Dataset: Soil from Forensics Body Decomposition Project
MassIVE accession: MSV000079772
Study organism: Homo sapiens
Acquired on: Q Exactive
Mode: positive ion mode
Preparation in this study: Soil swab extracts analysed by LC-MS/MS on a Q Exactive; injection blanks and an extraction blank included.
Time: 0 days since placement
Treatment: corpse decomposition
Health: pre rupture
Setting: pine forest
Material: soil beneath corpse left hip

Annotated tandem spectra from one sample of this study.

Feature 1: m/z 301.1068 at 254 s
121.0649 20 = C8H9O+ (loss of C9H8O4), 135.0440 7 = C8H7O2+ (loss of C9H10O3), 193.0494 100 = C10H9O4+ (loss of C7H8O), 194.0527 13, 301.1066 41 = C17H17O5+ precursor
ID: Ion C17H17O5+, likely [M+H]+ of C17H16O5; structure open.
Ranked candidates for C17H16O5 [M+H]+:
0.18 4,6-dimethoxy-3-(4-methoxyphenyl)-3H-2-benzofuran-1-one, COc1ccc(C2OC(=O)c3cc(OC)cc(OC)c32)cc1
0.06 5,7-dimethoxy-3-(4-methoxyphenyl)-3H-2-benzofuran-1-one, COc1ccc(C2OC(=O)c3c(OC)cc(OC)cc32)cc1
0.76 not listed

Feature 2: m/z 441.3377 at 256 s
81.0705 27 = C6H9+, 93.0703 51 = C7H9+, 95.0870 51, 99.0810 33, 105.0713 24, 107.0858 83 = C8H11+, 109.1014 42 = C8H13+, 119.0857 62 = C9H11+, 121.1014 42, 123.1170 27, 131.0858 28 = C10H11+, 133.1029 57, 135.1170 41 = C10H15+, 145.1030 31, 147.1168 100 = C11H15+, 157.1033 28, 159.1189 64, 161.1326 40 = C12H17+, 171.1193 31, 173.1325 50 = C13H17+, 175.1505 27, 185.1323 27 = C14H17+, 187.1481 50 = C14H19+, 197.1324 25 = C15H17+, 199.1479 58 = C15H19+, 201.1637 41 = C15H21+, 205.1584 48 = C14H21O+, 213.1638 37 = C16H21+, 283.2054 42, 301.2157 70, 351.2742 25, 369.2785 92 = C25H37O2+ (loss of C4H8O), 370.2821 35, 405.3154 35 = C29H41O+ (loss of 2 H2O), 423.3273 66 = C29H43O2+ (loss of H2O), 441.3387 86 = C29H45O3+ precursor
ID: Level 3: related to the [M+H]+ ion of 9-acetyl-17-hydroxy-10,14-dimethyl-20-oxahexacyclo[11.9.0.0<2,10>.0<4,9>.0<14, 19>.0<19,21>]docosane, CC(=O)C12CCCCC1CC1C3CC4OC45CC(O)CCC5(C)C3CCC12C, with +C4H6 (+54.0470 Da). Likely C29H44O3, observed as [M+H]+. Treat the relationship as a lead only.

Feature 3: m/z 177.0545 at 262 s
119.0493 6 = C8H7O+ (loss of C2H2O2), 149.0232 100 = C8H5O3+ (loss of C2H4), 150.0266 11
ID: Composition C10H9O3+; not identified further. May be an in-source fragment.
